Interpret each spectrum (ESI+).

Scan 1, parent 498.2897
intense (above 25% of base peak) | 67.055 [C5H7+], 70.066 [C4H8N+], 81.070 [C6H9+], 84.081 [C5H10N+], 86.097 [C5H12N+], 93.070 [C7H9+], 95.086 [C7H11+], 104.107 [C5H14NO+], 105.070 [C8H9+], 107.086 [C8H11+], 119.086 [C9H11+], 121.101 [C9H13+], 126.022 [C2H8NO3S+], 145.101 [C11H13+], 157.101 [C12H13+], 159.117 [C12H15+], 173.132 [C13H17+], 184.073 [C9H12O4+•], 337.252 [C24H33O+], 462.266 [C26H40NO4S+]
moderate (5-25%) | 55.055 [C4H7+], 79.055 [C6H7+], 91.054 [C7H7+], 125.000, 133.101 [C10H13+], 209.132 [C16H17+], 463.271, 496.339
Annotation: Formula C26H43NO6S ([M+H]+), rings plus double bonds: 6. No structure assigned. RT = 2.7 min

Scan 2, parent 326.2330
intense (above 25% of base peak) | 85.029, 86.097 [C5H12N+], 132.102 [C6H14NO2+]
moderate (5-25%) | 55.055 [C4H7+], 67.055 [C5H7+], 69.070 [C5H9+], 70.066, 79.055 [C6H7+], 81.070 [C6H9+], 83.050 [C5H7O+], 87.100, 91.055 [C7H7+], 93.070 [C7H9+], 95.086 [C7H11+], 105.070 [C8H9+], 107.086 [C8H11+], 117.070, 119.086 [C9H11+], 121.101 [C9H13+], 131.086 [C10H11+], 133.101 [C10H13+], 135.117 [C10H15+], 149.132 [C11H17+], 159.117, 177.127 [C12H17O+], 262.216 [C17H28NO+], 308.222 [C18H30NO3+], 326.232 [precursor]
Annotation: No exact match. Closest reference: JA-L-Ile, CCC=CCC1C(=O)CCC1CC(=O)NC(C(=O)O)C(C)CC ([M+H]+ 324.2169), shifted by +2.0157 (+H2). (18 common, 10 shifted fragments) Likely C18H31NO4, observed as [M+H]+. The link is tentative. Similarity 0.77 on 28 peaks. RT = 2.7 min

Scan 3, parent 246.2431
intense (above 25% of base peak) | 246.242 [precursor]
moderate (5-25%) | 57.071 [C4H9+], 70.066, 88.076, 106.087, 228.232 [C14H30NO+]
faint (below 5%) | 55.055 [C4H7+], 58.996, 67.055 [C5H7+], 69.070 [C5H9+], 71.086 [C5H11+], 79.055 [C6H7+], 81.070 [C6H9+], 85.029, 85.101 [C6H13+], 86.097, 91.055, 93.070 [C7H9+], 95.086 [C7H11+], 102.092, 107.085 [C8H11+], 109.101 [C8H13+], 119.086, 121.101 [C9H13+], 142.122, 154.123, 227.183, 228.105
Annotation: The ion is C14H32NO2+. Likely class: Fatty Acyls. Confidence 1.00. RT = 2.6 min

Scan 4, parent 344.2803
intense (above 25% of base peak) | 55.055 [C4H7+], 57.071 [C4H9+], 60.045, 67.055 [C5H7+], 69.034 [C4H5O+], 69.071 [C5H9+], 70.066, 72.081, 79.055 [C6H7+], 81.070 [C6H9+], 82.066, 84.081, 86.097, 88.040, 91.055 [C7H7+], 93.070 [C7H9+], 95.086 [C7H11+], 105.070 [C8H9+], 107.086 [C8H11+], 109.101 [C8H13+], 119.086 [C9H11+], 135.080 [C9H11O+], 308.258 [C19H34NO2+]
moderate (5-25%) | 83.086 [C6H11+], 121.101 [C9H13+], 131.086 [C10H11+], 133.101 [C10H13+], 145.101 [C11H13+]
Annotation: Best ion formula, uncertain: C19H38NO4+. Confidence 0.78. RT = 2.5 min

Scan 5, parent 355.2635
intense (above 25% of base peak) | 159.117 [C12H15+], 355.264 [precursor]
moderate (5-25%) | 55.055 [C4H7+], 67.055 [C5H7+], 79.055 [C6H7+], 81.070 [C6H9+], 91.055 [C7H7+], 93.070 [C7H9+], 95.086 [C7H11+], 105.070 [C8H9+], 107.086 [C8H11+], 109.101 [C8H13+], 119.086 [C9H11+], 121.101 [C9H13+], 131.085 [C10H11+], 133.101 [C10H13+], 135.117 [C10H15+], 145.101 [C11H13+], 147.117 [C11H15+], 157.101 [C12H13+], 161.132 [C12H17+], 171.117 [C13H15+], 173.132 [C13H17+], 185.132 [C14H17+], 199.148 [C15H19+], 213.164 [C16H21+], 337.252 [C24H33O+], 353.229
Annotation: The ion is C24H35O2+. Likely class: Steroids and steroid derivatives. Confidence 1.00. RT = 2.6 min

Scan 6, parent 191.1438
intense (above 25% of base peak) | 91.055 [C7H7+], 105.070 [C8H9+], 119.086 [C9H11+], 130.065, 133.101 [C10H13+], 191.143 [precursor]
moderate (5-25%) | 55.019 [C3H3O+], 67.055 [C5H7+], 79.055 [C6H7+], 81.070 [C6H9+], 93.070 [C7H9+], 95.086 [C7H11+], 105.963, 107.086 [C8H11+], 107.960, 109.065 [C7H9O+], 109.101 [C8H13+], 121.101 [C9H13+], 131.085 [C10H11+], 134.105, 135.080 [C9H11O+], 137.096 [C9H13O+], 146.060, 147.117 [C11H15+], 149.132 [C11H17+], 172.075, 173.132 [C13H17+], 189.164
Annotation: The ion is C13H19O+. Confidence 1.00. RT = 2.6 min

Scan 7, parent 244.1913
intense (above 25% of base peak) | 55.055 [C4H7+], 58.996, 67.055 [C5H7+], 69.070 [C5H9+], 81.070 [C6H9+], 83.086 [C6H11+], 87.027, 142.159 [C9H20N+], 226.180 [C13H24NO2+], 229.125
moderate (5-25%) | 57.071 [C4H9+], 70.066 [C4H8N+], 76.022, 79.055 [C6H7+], 86.097 [C5H12N+], 86.990, 93.070 [C7H9+], 95.086 [C7H11+], 97.101 [C7H13+], 107.086 [C8H11+], 109.101 [C8H13+], 121.101 [C9H13+], 123.117 [C9H15+], 163.148 [C12H19+], 180.175 [C12H22N+], 200.146, 208.169 [C13H22NO+], 227.183
Annotation: C13H26NO3+; most likely C13H25NO3 as [M+H]+. No structure assigned. Confidence 0.96. RT = 2.6 min

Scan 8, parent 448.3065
intense (above 25% of base peak) | 448.306 [precursor]
moderate (5-25%) | 67.055 [C5H7+], 69.070 [C5H9+], 70.066 [C4H8N+], 71.086 [C5H11+], 79.055 [C6H7+], 81.070 [C6H9+], 84.081 [C5H10N+], 86.097 [C5H12N+], 91.054 [C7H7+], 93.070 [C7H9+], 95.086 [C7H11+], 105.070 [C8H9+], 107.086 [C8H11+], 120.081 [C8H10N+], 137.046, 176.143 [C12H18N+], 208.133 [C12H18NO2+], 222.148 [C13H20NO2+], 402.299 [C25H40NO3+], 446.399
faint (below 5%) | 119.086 [C9H11+], 129.102, 131.086 [C10H11+], 143.085 [C11H11+], 145.101 [C11H13+], 159.117 [C12H15+], 162.128 [C11H16N+]
Annotation: The ion is C26H42NO5+. This ion alone may not settle the call. Confidence 0.94. RT = 2.6 min

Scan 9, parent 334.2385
intense (above 25% of base peak) | 55.055 [C4H7+], 83.050 [C5H7O+], 91.055 [C7H7+], 101.060 [C5H9O2+], 108.081 [C7H10N+], 111.044 [C6H7O2+], 334.237 [precursor]
moderate (5-25%) | 59.050 [C3H7O+], 67.055 [C5H7+], 71.086 [C5H11+], 79.055 [C6H7+], 81.034 [C5H5O+], 81.070 [C6H9+], 93.070 [C7H9+], 94.065 [C6H8N+], 105.070 [C8H9+], 117.070 [C9H9+], 119.086 [C9H11+], 121.065 [C8H9O+], 129.055 [C6H9O3+], 131.085 [C10H11+], 133.101 [C10H13+], 147.080 [C10H11O+], 181.086 [C10H13O3+], 189.164 [C14H21+], 191.143 [C13H19O+], 299.200 [C20H27O2+], 317.210 [C20H29O3+]
Annotation: Best ion formula, uncertain: C20H32NO3+. Confidence 0.79. RT = 2.5 min

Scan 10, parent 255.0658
intense (above 25% of base peak) | 255.065 [precursor]
moderate (5-25%) | 81.070, 95.086, 137.023 [C7H5O3+], 199.075 [C13H11O2+], 227.070 [C14H11O3+]
faint (below 5%) | 55.055, 57.071, 67.055, 69.070, 79.055, 83.086, 84.081, 91.055 [C7H7+], 93.070, 97.102, 105.070, 107.086, 109.101, 119.086, 121.101, 129.070, 131.085, 143.085, 153.070 [C12H9+], 181.065 [C13H9O+], 237.055 [C15H9O3+], 253.195
Annotation: The ion is best explained as C15H11O4+. RT = 2.7 min

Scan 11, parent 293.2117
intense (above 25% of base peak) | 55.055 [C4H7+], 67.055 [C5H7+], 69.070 [C5H9+], 79.055 [C6H7+], 81.070 [C6H9+], 91.055 [C7H7+], 93.070 [C7H9+], 95.049 [C6H7O+], 95.086 [C7H11+], 105.070 [C8H9+], 107.086 [C8H11+], 119.086 [C9H11+], 121.101 [C9H13+], 137.046, 151.112 [C10H15O+], 153.041, 275.200 [C18H27O2+], 293.211 [precursor]
moderate (5-25%) | 83.086 [C6H11+], 109.065 [C7H9O+], 109.101 [C8H13+], 131.086 [C10H11+], 133.101 [C10H13+], 135.117 [C10H15+], 145.101 [C11H13+], 147.117 [C11H15+], 149.096 [C10H13O+], 277.215
Annotation: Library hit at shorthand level: FA 18:3;O2 | C18H30O4 | [M+H-H2O]+. Class: fatty acid. RT = 2.6 min

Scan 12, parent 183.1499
intense (above 25% of base peak) | 57.071 [C4H9+], 72.081 [C4H10N+], 100.076 [C5H10NO+]
moderate (5-25%) | 83.050 [C5H7O+], 156.138 [C9H18NO+]
faint (below 5%) | 55.055 [C4H7+], 73.085
Annotation: The ion is C10H19N2O+. Confidence 1.00. RT = 2.5 min

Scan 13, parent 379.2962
intense (above 25% of base peak) | 67.055 [C5H7+], 72.081 [C4H10N+], 81.070 [C6H9+], 361.284 [C22H37N2O2+], 379.295 [precursor]
moderate (5-25%) | 55.055 [C4H7+], 69.070 [C5H9+], 70.066 [C4H8N+], 79.055 [C6H7+], 84.081 [C5H10N+], 91.055 [C7H7+], 93.070 [C7H9+], 95.086 [C7H11+], 105.070 [C8H9+], 107.086 [C8H11+], 109.102 [C8H13+], 119.086 [C9H11+], 129.070 [C10H9+], 129.102 [C6H13N2O+], 133.101 [C10H13+], 147.080 [C10H11O+], 151.075 [C9H11O2+], 163.075 [C10H11O2+], 175.075 [C11H11O2+], 245.189 [C17H25O+], 290.210, 344.257 [C22H34NO2+], 362.288
Annotation: C22H39N2O3+; most likely C22H38N2O3 as [M+H]+. No structure assigned. Confidence 0.73. RT = 2.6 min

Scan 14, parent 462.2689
intense (above 25% of base peak) | 126.022 [C2H8NO3S+], 319.241 [C24H31+], 337.252 [C24H33O+], 462.267 [precursor]
moderate (5-25%) | 67.055 [C5H7+], 81.070 [C6H9+], 91.055 [C7H7+], 93.070 [C7H9+], 95.086 [C7H11+], 105.070 [C8H9+], 107.086 [C8H11+], 119.086 [C9H11+], 131.085 [C10H11+], 133.101 [C10H13+], 143.085 [C11H11+], 145.101 [C11H13+], 157.101 [C12H13+], 159.117 [C12H15+], 171.117 [C13H15+], 183.117 [C14H15+], 185.132 [C14H17+], 199.148 [C15H19+], 208.064 [C7H14NO4S+], 209.132 [C16H17+], 213.163 [C16H21+], 227.143, 227.178, 338.255
Annotation: Level 3: related to the [M+H-2H2O]+ ion of Taurocholic acid, CC(CCC(O)=NCCS(=O)(=O)O)C1CCC2C3C(O)CC4CC(O)CCC4(C)C3CC(O)C12C, with -H2O (-18.0106 Da). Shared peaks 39, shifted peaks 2. That gives C26H40NO4S+. The formula is firmer than the structure. RT = 2.5 min

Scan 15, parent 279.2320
intense (above 25% of base peak) | 67.055 [C5H7+], 69.070 [C5H9+], 79.055 [C6H7+], 81.070 [C6H9+], 93.070 [C7H9+], 95.086 [C7H11+], 109.101 [C8H13+], 279.231 [precursor]
moderate (5-25%) | 55.055 [C4H7+], 83.086 [C6H11+], 91.055 [C7H7+], 97.065 [C6H9O+], 97.102 [C7H13+], 105.070 [C8H9+], 107.086 [C8H11+], 117.070 [C9H9+], 119.086 [C9H11+], 120.081, 121.101 [C9H13+], 123.117 [C9H15+], 131.086 [C10H11+], 133.101 [C10H13+], 135.117 [C10H15+], 137.132 [C10H17+], 147.117 [C11H15+], 149.132 [C11H17+], 243.210 [C18H27+], 261.221 [C18H29O+]
Annotation: The ion is C18H31O2+. Likely class: Fatty Acyls. Confidence 1.00. RT = 2.6 min

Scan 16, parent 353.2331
intense (above 25% of base peak) | 55.055 [C4H7+], 83.050 [C5H7O+], 91.055 [C7H7+], 101.060 [C5H9O2+], 111.044 [C6H7O2+], 129.055 [C6H9O3+], 181.086 [C10H13O3+], 317.211 [C20H29O3+]
moderate (5-25%) | 59.050 [C3H7O+], 67.055 [C5H7+], 69.070 [C5H9+], 71.086 [C5H11+], 79.055 [C6H7+], 81.070 [C6H9+], 93.070 [C7H9+], 99.081 [C6H11O+], 105.070 [C8H9+], 117.070 [C9H9+], 119.086 [C9H11+], 121.065 [C8H9O+], 157.101 [C12H13+], 173.132 [C13H17+], 185.096 [C13H13O+], 189.164 [C14H21+], 191.143 [C13H19O+], 299.200 [C20H27O2+], 335.221 [C20H31O4+], 353.232 [precursor]
Annotation: The ion is C20H33O5+. Confidence 1.00. RT = 2.5 min

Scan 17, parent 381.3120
intense (above 25% of base peak) | 69.070 [C5H9+], 72.081 [C4H10N+], 84.081 [C5H10N+], 346.273 [C22H36NO2+], 363.300 [C22H39N2O2+], 381.311 [precursor]
moderate (5-25%) | 55.055 [C4H7+], 60.045 [C2H6NO+], 67.055 [C5H7+], 70.066 [C4H8N+], 79.055 [C6H7+], 81.070 [C6H9+], 83.086 [C6H11+], 91.055 [C7H7+], 93.070 [C7H9+], 95.086 [C7H11+], 105.070 [C8H9+], 107.086 [C8H11+], 119.086 [C9H11+], 129.102 [C6H13N2O+], 131.085 [C10H11+], 135.081 [C9H11O+], 145.101 [C11H13+], 151.075 [C9H11O2+], 163.075 [C10H11O2+], 292.226 [C18H30NO2+], 294.279 [C19H36NO+], 364.304
Annotation: Best ion formula, uncertain: C22H41N2O3+. Confidence 0.56. RT = 2.7 min

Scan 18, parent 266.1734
intense (above 25% of base peak) | 67.055 [C5H7+], 69.070 [C5H9+], 79.055 [C6H7+], 81.070 [C6H9+], 91.055 [C7H7+], 93.070 [C7H9+], 95.086 [C7H11+], 107.086 [C8H11+], 121.101 [C9H13+], 123.044 [C7H7O2+], 137.060 [C8H9O2+], 151.075, 249.148 [C13H22NaO3+], 266.172 [precursor]
moderate (5-25%) | 55.055 [C4H7+], 83.086 [C6H11+], 105.070 [C8H9+], 109.101 [C8H13+], 119.086 [C9H11+], 131.086 [C10H11+], 133.101 [C10H13+], 135.117 [C10H15+], 136.062, 149.060, 149.096 [C10H13O+], 163.075, 163.112 [C11H15O+], 249.184
Annotation: The ion is C13H25NNaO3+. This ion alone may not settle the call. Confidence 0.93. RT = 2.6 min

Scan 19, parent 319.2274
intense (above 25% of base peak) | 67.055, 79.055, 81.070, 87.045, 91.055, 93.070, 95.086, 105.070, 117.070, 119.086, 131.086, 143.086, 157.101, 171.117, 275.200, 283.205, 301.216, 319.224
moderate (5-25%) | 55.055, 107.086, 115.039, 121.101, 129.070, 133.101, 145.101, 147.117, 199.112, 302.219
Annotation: Unassigned. RT = 2.6 min

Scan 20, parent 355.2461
intense (above 25% of base peak) | 355.243
moderate (5-25%) | 67.055 [C5H7+], 81.070 [C6H9+], 93.070 [C7H9+], 95.086 [C7H11+], 105.070 [C8H9+], 107.086 [C8H11+], 119.086 [C9H11+], 131.086 [C10H11+], 133.101 [C10H13+], 145.101 [C11H13+], 147.117 [C11H15+], 159.117 [C12H15+], 161.132 [C12H17+]
faint (below 5%) | 55.055 [C4H7+], 79.055 [C6H7+], 91.055 [C7H7+], 109.101 [C8H13+], 121.101 [C9H13+], 135.117 [C10H15+], 143.085 [C11H11+], 157.101 [C12H13+], 171.117 [C13H15+], 173.132 [C13H17+], 185.133 [C14H17+], 199.148, 213.164, 337.252
Annotation: [M+H]+ of C20H34O5; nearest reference CC1CCC2(CO)C(C(=O)O)=CCCC2C1(C)CCC(CO)CCO, or a close isomer. Belongs to Lipids and lipid-like molecules > Prenol lipids. RT = 2.6 min

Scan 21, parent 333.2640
intense (above 25% of base peak) | 55.055 [C4H7+], 67.055 [C5H7+], 69.070 [C5H9+], 79.055 [C6H7+], 81.070 [C6H9+], 91.055 [C7H7+], 93.070 [C7H9+], 95.086 [C7H11+], 107.086 [C8H11+], 109.101 [C8H13+], 119.086 [C9H11+], 279.231 [C18H31O2+]
moderate (5-25%) | 60.045, 83.086 [C6H11+], 97.065 [C6H9O+], 105.070 [C8H9+], 117.070 [C9H9+], 121.101 [C9H13+], 123.117 [C9H15+], 131.085 [C10H11+], 133.101 [C10H13+], 135.117 [C10H15+], 137.046, 145.101 [C11H13+], 261.221 [C18H29O+], 280.235, 297.243 [C18H33O3+], 317.210
Annotation: C18H37O5+; most likely C18H36O5 as [M+H]+. No structure assigned. Likely class: Fatty Acyls. Confidence 0.96. RT = 2.6 min.
Possible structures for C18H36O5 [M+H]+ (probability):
CCCCCC(O)C(O)CC(O)CCCCCCCCC(=O)O (in silico), p=5%
9,10,13-trihydroxystearic acid, CCCCCC(O)CCC(O)C(O)CCCCCCCC(=O)O, p=4%
9,12,13-trihydroxyoctadecanoic acid, CCCCCC(O)C(O)CCC(O)CCCCCCCC(=O)O (in silico), p=3%
not listed, p=88%

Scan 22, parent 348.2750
intense (above 25% of base peak) | 67.055 [C5H7+], 81.070 [C6H9+], 93.070 [C7H9+], 95.086 [C7H11+], 109.101 [C8H13+], 137.060 [C8H9O2+], 155.106 [C9H15O2+], 173.117 [C9H17O3+]
moderate (5-25%) | 55.055 [C4H7+], 69.070 [C5H9+], 70.066, 79.055 [C6H7+], 83.086 [C6H11+], 84.081, 86.097, 91.055 [C7H7+], 97.101 [C7H13+], 105.070 [C8H9+], 107.086 [C8H11+], 119.086 [C9H11+], 121.101 [C9H13+], 125.096 [C8H13O+], 133.101 [C10H13+], 145.101 [C11H13+], 195.137, 277.216 [C18H29O2+], 295.225, 331.188
Annotation: The ion is C18H38NO5+. Likely class: Fatty Acyls. Confidence 0.99. RT = 2.6 min

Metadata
Sample origin: Mus musculus
MS platform: Q Exactive Plus
Preparation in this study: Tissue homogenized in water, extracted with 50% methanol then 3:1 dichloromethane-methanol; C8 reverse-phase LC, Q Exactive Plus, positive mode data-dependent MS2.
Material: large intestine tissue
Intestine segment position: A
Health: uninfected
Treatment: none (uninfected)
Time: 10 days of treatment
Dataset: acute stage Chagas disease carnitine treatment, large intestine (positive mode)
